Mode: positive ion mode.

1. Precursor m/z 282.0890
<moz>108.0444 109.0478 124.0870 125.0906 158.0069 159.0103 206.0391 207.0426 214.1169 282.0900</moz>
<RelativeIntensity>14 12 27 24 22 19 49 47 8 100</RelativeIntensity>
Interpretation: No confident match or formula. Observed at 122 s.

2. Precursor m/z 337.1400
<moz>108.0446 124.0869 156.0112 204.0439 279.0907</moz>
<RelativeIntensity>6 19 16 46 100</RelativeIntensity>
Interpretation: Not annotated. Observed at 122 s.

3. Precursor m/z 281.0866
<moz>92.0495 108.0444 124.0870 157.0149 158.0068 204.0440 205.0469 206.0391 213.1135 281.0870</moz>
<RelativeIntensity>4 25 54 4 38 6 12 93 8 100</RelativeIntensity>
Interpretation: Not annotated. Observed at 125 s.

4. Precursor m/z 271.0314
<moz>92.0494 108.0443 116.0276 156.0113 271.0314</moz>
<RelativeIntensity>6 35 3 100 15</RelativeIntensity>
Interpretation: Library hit: sulfamethizole; C9H10N4O2S2; [M+H]+; Cc1nnc(NS(=O)(=O)c2ccc(N)cc2)s1. Belongs to Benzenoids / Benzene and substituted derivatives. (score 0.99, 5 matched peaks). Observed at 129 s.
Peak assignments: 271.0314 = C9H11N4O2S2+ precursor | 156.0113 = C6H6NO2S+ (*S(=O)(=O)c1ccc(N)cc1) | 116.0276 = C3H6N3S+ (loss of C6H5NO2S) | 108.0443 = C6H6NO+ (loss of C3H5N3OS2) | 92.0494 = C6H6N+ (*c1ccc(N)cc1)

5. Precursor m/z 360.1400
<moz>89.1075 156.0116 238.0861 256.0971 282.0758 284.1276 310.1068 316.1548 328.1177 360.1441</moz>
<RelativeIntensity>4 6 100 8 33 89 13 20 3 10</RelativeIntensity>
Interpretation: Unassigned. Observed at 129 s.

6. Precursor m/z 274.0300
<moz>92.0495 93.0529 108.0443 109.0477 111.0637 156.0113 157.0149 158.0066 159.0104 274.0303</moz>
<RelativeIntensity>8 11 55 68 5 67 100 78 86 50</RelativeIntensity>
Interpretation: No annotation. Observed at 131 s.

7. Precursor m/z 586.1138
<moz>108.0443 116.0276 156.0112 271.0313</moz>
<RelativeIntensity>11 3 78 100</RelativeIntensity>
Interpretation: Not annotated. Observed at 131 s.

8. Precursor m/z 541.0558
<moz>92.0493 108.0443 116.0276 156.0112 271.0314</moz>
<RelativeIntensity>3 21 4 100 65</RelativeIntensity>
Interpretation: Unknown. Observed at 131 s.

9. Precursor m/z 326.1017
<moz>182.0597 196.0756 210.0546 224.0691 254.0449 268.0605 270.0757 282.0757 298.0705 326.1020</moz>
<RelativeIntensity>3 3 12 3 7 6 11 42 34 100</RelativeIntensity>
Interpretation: The ion is C18H16NO5+. Confidence 0.95. Observed at 132 s.
Peak assignments: 326.1020 = C18H16NO5+ precursor | 298.0705 = C16H12NO5+ (loss of C2H4) | 282.0757 = C16H12NO4+ (loss of C2H4O) | 270.0757 = C15H12NO4+ (loss of C3H4O) | 268.0605 = C15H10NO4+ (loss of C3H6O) | 254.0449 = C14H8NO4+ (loss of C4H8O) | 210.0546 = C13H8NO2+ (loss of C5H8O3) | 196.0756 = C13H10NO+ (loss of C5H6O4) | 182.0597 = C12H8NO+ (loss of C6H8O4)

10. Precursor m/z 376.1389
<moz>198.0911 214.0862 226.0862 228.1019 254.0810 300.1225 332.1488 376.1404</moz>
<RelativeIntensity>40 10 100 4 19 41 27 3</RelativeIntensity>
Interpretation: The ion is C19H22NO7+. Confidence 0.99. Observed at 132 s.
Peak assignments: 376.1404 = C19H22NO7+ precursor | 332.1488 = C18H22NO5+ (loss of CO2) | 300.1225 = C17H18NO4+ (loss of C2H4O3) | 254.0810 = C15H12NO3+ (loss of C4H10O4) | 226.0862 = C14H12NO2+ (loss of C5H10O5) | 214.0862 = C13H12NO2+ (loss of C6H10O5) | 198.0911 = C13H12NO+ (loss of C6H10O6)

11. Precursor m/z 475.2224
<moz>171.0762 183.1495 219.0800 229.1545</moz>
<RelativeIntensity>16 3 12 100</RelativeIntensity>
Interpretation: The ion is C20H35N4O7S+. Confidence 1.00. Observed at 137 s.
Peak assignments: 229.1545 = C11H21N2O3+ | 171.0762 = C7H11N2O3+

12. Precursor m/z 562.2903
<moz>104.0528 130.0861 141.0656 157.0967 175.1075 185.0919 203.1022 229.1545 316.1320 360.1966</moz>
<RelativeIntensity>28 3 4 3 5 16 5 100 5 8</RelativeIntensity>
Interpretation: C24H44N5O8S+; most likely C24H43N5O8S as [M+H]+. No structure assigned. Confidence 0.92. Observed at 141 s.
Structure candidates for C24H43N5O8S [M+H]+, most likely first: 7% CSCCC(NC(=O)C(NC(=O)C(N)C(C)O)C(C)O)C(=O)N1CCCC1C(=O)NC(CC(C)C)C(=O)O (in silico) | 5% CCC(C)C(NC(=O)C1CCCN1C(=O)C(CCSC)NC(=O)C(NC(=O)C(N)C(C)O)C(C)O)C(=O)O (in silico) | 88% something else
Peak assignments: 316.1320 = C13H22N3O4S+ | 229.1545 = C11H21N2O3+ | 203.1022 = C8H15N2O4+ | 185.0919 = C8H13N2O3+ | 175.1075 = C7H15N2O3+ | 141.0656 = C6H9N2O2+ | 104.0528 = C4H10NS+

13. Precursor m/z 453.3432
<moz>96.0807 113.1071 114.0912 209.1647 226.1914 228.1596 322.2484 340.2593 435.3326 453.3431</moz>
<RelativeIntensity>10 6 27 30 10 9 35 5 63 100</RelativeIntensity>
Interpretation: The ion is C24H45N4O4+. Likely class: Lactams. Confidence 0.99. Observed at 141 s.
Peak assignments: 453.3431 = C24H45N4O4+ precursor | 435.3326 = C24H43N4O3+ (loss of H2O) | 340.2593 = C18H34N3O3+ (loss of C6H11NO) | 322.2484 = C18H32N3O2+ (loss of C6H13NO2) | 228.1596 = C12H22NO3+ | 226.1914 = C12H24N3O+ | 209.1647 = C12H21N2O+ | 114.0912 = C6H12NO+ | 113.1071 = C6H13N2+ | 96.0807 = C6H10N+

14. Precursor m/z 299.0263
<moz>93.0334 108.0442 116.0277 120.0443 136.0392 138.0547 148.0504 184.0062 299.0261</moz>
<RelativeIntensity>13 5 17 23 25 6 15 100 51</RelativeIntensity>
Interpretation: C10H11N4O3S2+; most likely C10H10N4O3S2 as [M+H]+. No structure assigned. Likely class: Benzene and substituted derivatives. Confidence 1.00. Observed at 142 s.
Structure candidates for C10H10N4O3S2 [M+H]+, most likely first: 22% Cc1nnc(NS(=O)(=O)c2ccc(NC=O)cc2)s1 (in silico) | 78% something else
Peak assignments: 299.0261 = C10H11N4O3S2+ precursor | 184.0062 = C7H6NO3S+ (loss of C3H5N3S) | 148.0504 = C7H6N3O+ (loss of C3H5NO2S2) | 138.0547 = C7H8NO2+ (loss of C3H3N3OS2) | 136.0392 = C7H6NO2+ (loss of C3H5N3OS2) | 120.0443 = C7H6NO+ (loss of C3H5N3O2S2) | 116.0277 = C3H6N3S+ (loss of C7H5NO3S) | 108.0442 = C6H6NO+ (loss of C4H5N3O2S2) | 93.0334 = C6H5O+

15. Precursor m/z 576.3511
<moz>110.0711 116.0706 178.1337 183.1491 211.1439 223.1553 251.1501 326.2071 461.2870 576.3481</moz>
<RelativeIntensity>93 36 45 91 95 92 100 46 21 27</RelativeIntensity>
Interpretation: C28H46N7O6+; most likely C28H45N7O6 as [M+H]+. No structure assigned. Likely class: Polypeptides. Confidence 0.99. Observed at 143 s.
Structure candidates for C28H45N7O6 [M+H]+, most likely first: 30% CC(C)CC(NC(=O)C1CCCN1C(=O)C(CC(C)C)NC(=O)C(N)Cc1cnc[nH]1)C(=O)N1CCCC1C(=O)O | 4% CC(C)CC(N)C(=O)NC(Cc1cnc[nH]1)C(=O)N1CCCC1C(=O)NC(CC(C)C)C(=O)N1CCCC1C(=O)O (in silico) | 66% something else
Peak assignments: 576.3481 = C28H46N7O6+ precursor | 223.1553 = C11H19N4O+ | 211.1439 = C11H19N2O2+ | 183.1491 = C10H19N2O+ | 178.1337 = C10H16N3+ | 116.0706 = C5H10NO2+ | 110.0711 = C5H8N3+

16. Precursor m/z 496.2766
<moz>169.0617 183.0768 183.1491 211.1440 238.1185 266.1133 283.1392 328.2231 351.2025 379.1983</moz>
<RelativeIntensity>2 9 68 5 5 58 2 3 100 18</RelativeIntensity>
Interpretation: C23H38N5O7+; most likely C23H37N5O7 as [M+H]+. No structure assigned. Likely class: Polypeptides. Confidence 0.98. Observed at 144 s.
Structure candidates for C23H37N5O7 [M+H]+, most likely first: 15% CCC(C)C(NC(=O)C1CCCN1C(=O)CNC(=O)C1CCC(=O)N1)C(=O)NC(C(=O)O)C(C)C (in silico) | 4% CC(C)CC(NC(=O)C1CCCN1C(=O)CNC(=O)C1CCC(=O)N1)C(=O)NC(C(=O)O)C(C)C (in silico) | 81% something else
Peak assignments: 379.1983 = C18H27N4O5+ (loss of C5H11NO2) | 351.2025 = C17H27N4O4+ (loss of C6H11NO3) | 266.1133 = C12H16N3O4+ | 238.1185 = C11H16N3O3+ | 211.1440 = C11H19N2O2+ | 183.1491 = C10H19N2O+ | 183.0768 = C8H11N2O3+

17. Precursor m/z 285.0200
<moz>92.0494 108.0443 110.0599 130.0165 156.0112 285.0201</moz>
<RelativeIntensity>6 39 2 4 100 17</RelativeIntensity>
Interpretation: Putatively Sulfachloropyridazine (C10H9ClN4O2S, [M+H]+): Nc1ccc(S(=O)(=O)Nc2ccc(Cl)nn2)cc1 No standard was run, so an isomer is possible. Compound class: Benzenoids > Benzene and substituted derivatives. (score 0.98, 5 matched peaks). Observed at 148 s.
Peak assignments: 285.0201 = C10H10ClN4O2S+ precursor | 156.0112 = C6H6NO2S+ (*S(=O)(=O)c1ccc(N)cc1) | 130.0165 = C4H5ClN3+ (*Nc1ccc(Cl)nn1) | 110.0599 = C6H8NO+ (loss of C4H2ClN3OS) | 108.0443 = C6H6NO+ (loss of C4H4ClN3OS) | 92.0494 = C6H6N+ (*c1ccc(N)cc1)

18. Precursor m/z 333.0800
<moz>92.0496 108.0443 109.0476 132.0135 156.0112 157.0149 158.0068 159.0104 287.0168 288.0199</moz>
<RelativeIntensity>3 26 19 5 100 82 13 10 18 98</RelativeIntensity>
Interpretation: Unknown. Observed at 149 s.

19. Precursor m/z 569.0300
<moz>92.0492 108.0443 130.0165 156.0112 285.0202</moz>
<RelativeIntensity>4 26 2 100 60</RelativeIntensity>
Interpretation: The ion is C20H19Cl2N8O4S2+. Likely class: Benzene and substituted derivatives. Confidence 1.00. Observed at 149 s.
Peak assignments: 108.0443 = C6H6NO+

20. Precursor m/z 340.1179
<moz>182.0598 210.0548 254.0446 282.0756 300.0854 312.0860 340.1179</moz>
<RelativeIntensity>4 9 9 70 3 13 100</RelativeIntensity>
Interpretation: Best ion formula, uncertain: C19H18NO5+. Confidence 0.73. Observed at 150 s.
Peak assignments: 340.1179 = C19H18NO5+ precursor | 312.0860 = C17H14NO5+ (loss of C2H4) | 300.0854 = C16H14NO5+ (loss of C3H4) | 282.0756 = C16H12NO4+ (loss of C3H6O) | 254.0446 = C14H8NO4+ (loss of C5H10O) | 210.0548 = C13H8NO2+ (loss of C6H10O3) | 182.0598 = C12H8NO+ (loss of C7H10O4)

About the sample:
Acquired on: Q Exactive
Preparation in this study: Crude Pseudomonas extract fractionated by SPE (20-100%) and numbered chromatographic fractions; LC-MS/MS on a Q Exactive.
Run type: pooled QC
Title: Fractions Pseudomonas
Keywords: Bioactivity guided fractionation
